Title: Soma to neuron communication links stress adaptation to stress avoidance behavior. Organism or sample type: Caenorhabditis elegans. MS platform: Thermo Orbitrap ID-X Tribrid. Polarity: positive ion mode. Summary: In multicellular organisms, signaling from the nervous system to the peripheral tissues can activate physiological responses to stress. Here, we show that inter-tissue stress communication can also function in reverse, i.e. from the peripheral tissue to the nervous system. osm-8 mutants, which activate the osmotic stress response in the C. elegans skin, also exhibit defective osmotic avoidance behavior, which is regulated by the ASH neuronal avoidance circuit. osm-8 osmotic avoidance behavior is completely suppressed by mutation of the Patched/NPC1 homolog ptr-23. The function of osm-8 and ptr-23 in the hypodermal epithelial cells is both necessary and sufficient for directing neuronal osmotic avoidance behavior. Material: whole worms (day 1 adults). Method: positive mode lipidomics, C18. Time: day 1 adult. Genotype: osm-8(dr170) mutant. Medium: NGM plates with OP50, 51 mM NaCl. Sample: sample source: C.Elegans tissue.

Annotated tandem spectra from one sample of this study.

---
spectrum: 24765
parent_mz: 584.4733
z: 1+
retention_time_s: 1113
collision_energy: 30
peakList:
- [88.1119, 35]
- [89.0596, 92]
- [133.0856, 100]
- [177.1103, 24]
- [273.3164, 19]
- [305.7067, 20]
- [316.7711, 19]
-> Composition C30H66NO9+; not identified further. Likely class: Organooxygen compounds.
Peak formulas, by exact mass: 133.0856 = C6H13O3+ | 89.0596 = C4H9O2+

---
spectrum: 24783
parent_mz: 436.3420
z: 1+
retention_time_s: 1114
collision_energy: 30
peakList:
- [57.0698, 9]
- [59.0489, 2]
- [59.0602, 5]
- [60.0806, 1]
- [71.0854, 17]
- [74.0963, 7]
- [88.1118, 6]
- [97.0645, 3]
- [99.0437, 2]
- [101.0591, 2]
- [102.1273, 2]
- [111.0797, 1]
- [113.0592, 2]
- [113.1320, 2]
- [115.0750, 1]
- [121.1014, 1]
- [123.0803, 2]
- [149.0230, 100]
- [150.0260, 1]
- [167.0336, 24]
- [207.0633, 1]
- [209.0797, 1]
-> Ion C26H46NO4+, likely [M+NH4]+ of C26H42O4; structure open. Likely class: Benzene and substituted derivatives.
Peak formulas, by exact mass: 167.0336 = C8H7O4+ | 149.0230 = C8H5O3+ | 71.0854 = C5H11+ | 57.0698 = C4H9+

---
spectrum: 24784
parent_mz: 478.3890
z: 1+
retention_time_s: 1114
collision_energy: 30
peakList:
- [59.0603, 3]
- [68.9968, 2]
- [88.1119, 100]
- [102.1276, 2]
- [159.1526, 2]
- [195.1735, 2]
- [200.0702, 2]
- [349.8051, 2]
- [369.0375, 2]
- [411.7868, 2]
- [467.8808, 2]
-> Composition C29H52NO4+; not identified further.
Peak formulas, by exact mass: 88.1119 = C5H14N+

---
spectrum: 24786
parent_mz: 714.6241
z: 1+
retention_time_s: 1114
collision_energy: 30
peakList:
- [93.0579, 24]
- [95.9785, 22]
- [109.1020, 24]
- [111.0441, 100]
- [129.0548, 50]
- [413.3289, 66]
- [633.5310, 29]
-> Composition C42H84NO7+; not identified further.
Peak formulas, by exact mass: 129.0548 = C6H9O3+ | 111.0441 = C6H7O2+ | 109.1020 = C8H13+

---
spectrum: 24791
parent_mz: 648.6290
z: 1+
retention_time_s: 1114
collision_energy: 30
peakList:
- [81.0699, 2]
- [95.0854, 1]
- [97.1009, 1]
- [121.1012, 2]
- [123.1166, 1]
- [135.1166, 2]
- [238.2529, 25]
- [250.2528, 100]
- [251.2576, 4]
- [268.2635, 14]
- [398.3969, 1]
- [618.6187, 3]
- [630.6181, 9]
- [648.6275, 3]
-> Ion C42H82NO3+, likely [M+H]+ of C42H81NO3; structure open. Likely class: Sphingolipids.
Peak formulas, by exact mass: 648.6275 = C42H82NO3+ (precursor) | 630.6181 = C42H80NO2+ (H2O lost) | 268.2635 = C17H34NO+ | 250.2528 = C17H32N+ | 238.2529 = C16H32N+

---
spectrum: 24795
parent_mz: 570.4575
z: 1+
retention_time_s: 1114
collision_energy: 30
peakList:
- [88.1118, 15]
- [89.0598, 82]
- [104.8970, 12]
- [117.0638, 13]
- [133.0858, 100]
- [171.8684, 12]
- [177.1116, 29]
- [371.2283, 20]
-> Ion C29H64NO9+, likely [M+NH4]+ of C29H60O9; structure open. Likely class: Organooxygen compounds.
Peak formulas, by exact mass: 177.1116 = C8H17O4+ | 133.0858 = C6H13O3+ | 89.0598 = C4H9O2+
Structure candidates for C29H60O9 [M+NH4]+, most likely first: 0.26 CCCCCCCCCCCC(C)OCCOCCOCCOCCOCCOCCOCCOCCO | 0.14 CCCCCCCCCCCCCOCCOCCOCCOCCOCCOCCOCCOCCO | 0.04 CCCCCCCCCCC(CC)OCCOCCOCCOCCOCCOCCOCCOCCO (in silico) | 0.03 CCCCCCC(CCCCCC)OCCOCCOCCOCCOCCOCCOCCOCCO (in silico) | 0.53 other

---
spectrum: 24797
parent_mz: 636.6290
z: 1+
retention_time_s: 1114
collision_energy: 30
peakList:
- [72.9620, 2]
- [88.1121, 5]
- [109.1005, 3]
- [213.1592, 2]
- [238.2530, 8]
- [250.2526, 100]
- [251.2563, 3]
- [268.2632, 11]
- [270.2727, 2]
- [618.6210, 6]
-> Ion C41H82NO3+, likely [M+H]+ of C41H81NO3; structure open. Likely class: Sphingolipids.
Peak formulas, by exact mass: 268.2632 = C17H34NO+ | 250.2526 = C17H32N+ | 238.2530 = C16H32N+ | 88.1121 = C5H14N+

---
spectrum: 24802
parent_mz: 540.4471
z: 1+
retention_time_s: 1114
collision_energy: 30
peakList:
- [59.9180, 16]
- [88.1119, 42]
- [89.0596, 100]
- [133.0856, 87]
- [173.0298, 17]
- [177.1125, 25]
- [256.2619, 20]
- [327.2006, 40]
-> Composition C28H62NO8+; not identified further. Likely class: Organooxygen compounds.
Peak formulas, by exact mass: 327.2006 = C14H31O8+ | 173.0298 = C3H9O8+

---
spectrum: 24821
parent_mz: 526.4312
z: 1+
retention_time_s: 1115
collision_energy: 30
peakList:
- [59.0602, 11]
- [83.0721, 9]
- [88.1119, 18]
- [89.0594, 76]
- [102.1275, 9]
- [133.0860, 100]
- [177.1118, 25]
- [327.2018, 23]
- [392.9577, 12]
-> Ion C27H60NO8+, likely [M+NH4]+ of C27H56O8; structure open. Likely class: Organooxygen compounds.
Peak formulas, by exact mass: 327.2018 = C14H31O8+
Structure candidates for C27H56O8 [M+NH4]+, most likely first: 0.19 CCCCCCCCCCCCCOCCOCCOCCOCCOCCOCCOCCO | 0.10 CCCCCCCCCCCC(C)OCCOCCOCCOCCOCCOCCOCCO (in silico) | 0.71 other

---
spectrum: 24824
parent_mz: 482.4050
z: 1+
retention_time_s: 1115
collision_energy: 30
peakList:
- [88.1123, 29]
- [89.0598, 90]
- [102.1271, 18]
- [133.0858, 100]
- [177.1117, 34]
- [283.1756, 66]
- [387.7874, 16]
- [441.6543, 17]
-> Composition C25H56NO7+; not identified further. Likely class: Organooxygen compounds.
Peak formulas, by exact mass: 283.1756 = C12H27O7+

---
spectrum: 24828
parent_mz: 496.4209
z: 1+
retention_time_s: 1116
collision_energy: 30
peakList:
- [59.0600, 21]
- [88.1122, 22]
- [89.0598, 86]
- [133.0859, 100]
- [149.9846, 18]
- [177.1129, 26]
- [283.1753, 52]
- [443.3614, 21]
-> Composition C26H58NO7+; not identified further.
Peak formulas, by exact mass: 283.1753 = C12H27O7+

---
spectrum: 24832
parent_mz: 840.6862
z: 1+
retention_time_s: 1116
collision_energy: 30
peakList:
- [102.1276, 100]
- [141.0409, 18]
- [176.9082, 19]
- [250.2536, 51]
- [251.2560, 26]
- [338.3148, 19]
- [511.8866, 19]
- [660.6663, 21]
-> Not annotated.

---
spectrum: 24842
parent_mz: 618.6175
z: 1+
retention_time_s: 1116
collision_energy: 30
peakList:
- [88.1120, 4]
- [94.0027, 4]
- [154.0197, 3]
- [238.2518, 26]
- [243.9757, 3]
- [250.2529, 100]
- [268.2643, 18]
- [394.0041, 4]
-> Lipid Cer 41:1;O2 (C41H81NO3, [M+H-H2O]+); chains and positions are not fixed.
Peak formulas, by exact mass: 250.2529 = C17H32N+ | 238.2518 = C16H32N+ | 88.1120 = C5H14N+

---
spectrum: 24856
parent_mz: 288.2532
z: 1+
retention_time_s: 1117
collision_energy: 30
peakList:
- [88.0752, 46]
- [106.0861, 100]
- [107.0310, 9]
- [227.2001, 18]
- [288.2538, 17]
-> Lauryl diethanolamide, CCCCCCCCCCCC(=O)N(CCO)CCO or a close isomer (C16H33NO3, [M+H]+). Likely class: Fatty Acyls.
Peak formulas, by exact mass: 288.2538 = C16H34NO3+ (precursor) | 227.2001 = C14H27O2+ (C2H7NO lost) | 106.0861 = C4H12NO2+ | 88.0752 = C4H10NO+
Structure candidates for C16H33NO3 [M+H]+, most likely first: 0.16 Lauryl diethanolamide, CCCCCCCCCCCC(=O)N(CCO)CCO | 0.84 other

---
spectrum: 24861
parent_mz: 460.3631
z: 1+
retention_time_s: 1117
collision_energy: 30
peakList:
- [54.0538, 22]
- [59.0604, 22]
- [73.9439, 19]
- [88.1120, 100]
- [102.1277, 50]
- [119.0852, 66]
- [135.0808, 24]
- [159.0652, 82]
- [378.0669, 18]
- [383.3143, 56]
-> Composition C25H50NO6+; not identified further.
Peak formulas, by exact mass: 383.3143 = C23H43O4+ (C2H7NO2 lost) | 159.0652 = C7H11O4+ | 135.0808 = C9H11O+ | 119.0852 = C9H11+

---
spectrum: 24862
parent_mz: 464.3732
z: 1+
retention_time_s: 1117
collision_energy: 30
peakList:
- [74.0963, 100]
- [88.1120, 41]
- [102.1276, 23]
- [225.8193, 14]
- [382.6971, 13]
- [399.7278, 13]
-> Composition C28H50NO4+; not identified further.
Peak formulas, by exact mass: 102.1276 = C6H16N+ | 88.1120 = C5H14N+ | 74.0963 = C4H12N+

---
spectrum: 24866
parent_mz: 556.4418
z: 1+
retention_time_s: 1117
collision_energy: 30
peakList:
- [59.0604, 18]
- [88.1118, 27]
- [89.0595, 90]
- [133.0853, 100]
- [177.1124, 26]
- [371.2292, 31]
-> Composition C28H62NO9+; not identified further. Likely class: Organooxygen compounds.
Peak formulas, by exact mass: 177.1124 = C8H17O4+ | 133.0853 = C6H13O3+ | 89.0595 = C4H9O2+

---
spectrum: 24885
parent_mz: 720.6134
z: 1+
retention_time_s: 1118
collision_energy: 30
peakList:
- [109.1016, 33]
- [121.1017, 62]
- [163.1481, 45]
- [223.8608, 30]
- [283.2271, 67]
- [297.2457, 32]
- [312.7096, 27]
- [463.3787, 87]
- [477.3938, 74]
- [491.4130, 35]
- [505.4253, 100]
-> Level 3: TG 41:3 | C44H78O6 | [M+NH4]+. Only the total of carbons and double bonds is known.
Peak formulas, by exact mass: 505.4253 = C32H57O4+ | 477.3938 = C30H53O4+ | 463.3787 = C29H51O4+ | 283.2271 = C17H31O3+ | 163.1481 = C12H19+ | 121.1017 = C9H13+ | 109.1016 = C8H13+

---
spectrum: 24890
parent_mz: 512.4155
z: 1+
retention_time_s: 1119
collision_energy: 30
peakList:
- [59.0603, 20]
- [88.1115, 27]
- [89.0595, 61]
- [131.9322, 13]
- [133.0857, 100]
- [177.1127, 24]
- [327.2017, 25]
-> Composition C26H58NO8+; not identified further. Likely class: Organooxygen compounds.
Peak formulas, by exact mass: 327.2017 = C14H31O8+ | 177.1127 = C8H17O4+ | 133.0857 = C6H13O3+ | 89.0595 = C4H9O2+

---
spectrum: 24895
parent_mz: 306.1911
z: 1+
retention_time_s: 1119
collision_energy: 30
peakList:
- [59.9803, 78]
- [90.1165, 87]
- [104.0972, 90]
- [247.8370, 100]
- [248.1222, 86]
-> Not annotated.
